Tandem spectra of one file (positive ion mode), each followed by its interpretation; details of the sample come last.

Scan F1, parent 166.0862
84.955	22
120.081	63	C8H10N+ (loss of CH2O2)
126.968	10
137.096	11
162.007	6
166.087	100	precursor
Annotation?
Ion C9H12NO2+, likely [M+H]+ of C9H11NO2; structure open. Elutes at 0.8 min.
Chance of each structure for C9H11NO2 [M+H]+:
- Phenylalanine, NC(Cc1ccccc1)C(=O)O (0.12)
- other (0.88)

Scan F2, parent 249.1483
123.116	20	C9H15+ (loss of C6H6O3)
128.061	11
131.087	22	C10H11+ (loss of C5H10O3)
175.105	13
189.005	10
191.104	10
249.149	100	precursor
Best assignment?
Ion formula C15H21O3+; adduct and structure open. Elutes at 3.5 min.

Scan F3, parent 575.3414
171.099	13
189.112	56	C9H17O4+
227.125	59
233.118	11	C14H17O3+
245.135	24
289.145	11	C17H21O4+
299.167	63
311.128	17	C19H19O4+
369.225	48	C20H33O6+
387.239	100	C20H35O7+ (loss of C9H16O4)
388.244	23
389.241	14
415.234	50	C21H35O8+ (loss of C8H16O3)
416.230	11
539.323	33	C29H47O9+ (loss of 2 H2O)
557.336	70	C29H49O10+ (loss of H2O)
558.338	30
575.349	14
Identity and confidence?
Ion formula C29H51O11+; adduct and structure open. Class: Glycerolipids. Elutes at 5.1 min.

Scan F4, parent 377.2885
85.027	66	C4H5O2+
86.028	9
91.036	5
97.027	29	C5H5O2+
99.045	11	C5H7O2+
103.038	8	C4H7O3+
109.028	6	C6H5O2+
115.039	6	C5H7O3+
117.055	5	C5H9O3+
127.038	35	C6H7O3+
145.049	100	C6H9O4+
146.056	6
149.064	6
163.060	41	C6H11O5+
171.115	5	C13H15+
259.149	5
359.258	6
377.289	5	precursor
Best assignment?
Ion C20H41O6+, likely [M+H]+ of C20H40O6; structure open. Class: Fatty Acyls. Elutes at 5.9 min.
Chance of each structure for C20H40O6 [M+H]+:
- 2-(hydroxymethyl)-6-tetradecoxyoxane-3,4,5-triol, CCCCCCCCCCCCCCOC1OC(CO)C(O)C(O)C1O (0.50)
- 2-[(1R)-1,2-dihydroxyethyl]-5-tetradecoxyoxolane-3,4-diol, CCCCCCCCCCCCCCOC1OC(C(O)CO)C(O)C1O (0.04)
- other (0.46)

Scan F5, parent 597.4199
87.045	2
90.061	2
131.087	2
133.081	3
197.223	2
199.124	2
221.137	2
227.200	100	C14H27O2+
228.202	20
229.204	2
279.172	3
305.203	2
316.260	2
359.270	2
577.411	4
595.383	2
595.874	2
597.419	18	precursor
Best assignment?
Ion C30H61O11+, likely [M+H]+ of C30H60O11; structure open. Elutes at 6.4 min.
Chance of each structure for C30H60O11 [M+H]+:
- CCCCCCCCCCCC(=O)OCCOCCOCCOCCOCCOCCOCCOCCOCCO (0.49)
- other (0.51)

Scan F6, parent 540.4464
89.057	11
133.086	14
162.988	4
175.097	3	C8H15O4+
177.116	4
233.169	3
243.127	3
253.134	3
255.116	3
285.273	5
327.204	14
377.040	4
461.283	6
479.398	10
523.420	55	C28H59O8+ (loss of NH3)
524.425	26
525.432	5
540.446	100	precursor
What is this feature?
Ion formula C28H62NO8+; adduct and structure open. This ion alone may not settle the call. Elutes at 7.4 min.

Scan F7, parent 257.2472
85.101	4	C6H13+ (loss of C10H20O2)
87.043	1	C4H7O2+ (loss of C12H26)
89.059	4
101.061	1	C5H9O2+ (loss of C11H24)
103.074	3	C5H11O2+ (loss of C11H22)
104.079	1
109.099	1
117.092	1
125.094	1
139.110	1	C9H15O+ (loss of C7H18O)
145.126	1
163.147	1
173.154	1	C10H21O2+ (loss of C6H12)
181.158	1
187.168	1	C11H23O2+ (loss of C5H10)
201.184	1	C12H25O2+ (loss of C4H8)
255.232	1
257.247	100	precursor
What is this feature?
Ion formula C16H33O2+; adduct and structure open. Elutes at 7.6 min.

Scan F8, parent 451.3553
93.071	11
135.121	10
147.124	11
149.132	14	C11H17+
177.164	19	C13H21+
187.148	30	C14H19+
201.163	28	C15H21+
202.167	9
203.177	18
211.151	10
215.180	11	C16H23+
216.180	11
229.159	10	C16H21O+
235.166	12
241.193	27	C18H25+
247.171	9	C16H23O2+
391.338	26	C29H43+ (loss of C2H4O2)
451.355	100	precursor
Annotation?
Ion formula C31H47O2+; adduct and structure open. Elutes at 8.1 min.

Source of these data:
Source: Homo sapiens
Mass spectrometer: maXis
Preparation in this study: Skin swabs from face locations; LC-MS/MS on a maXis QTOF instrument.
Material: facial skin swab
Time: day 1, 0 hours after first use
Treatment: Colgate facial cleanser
Data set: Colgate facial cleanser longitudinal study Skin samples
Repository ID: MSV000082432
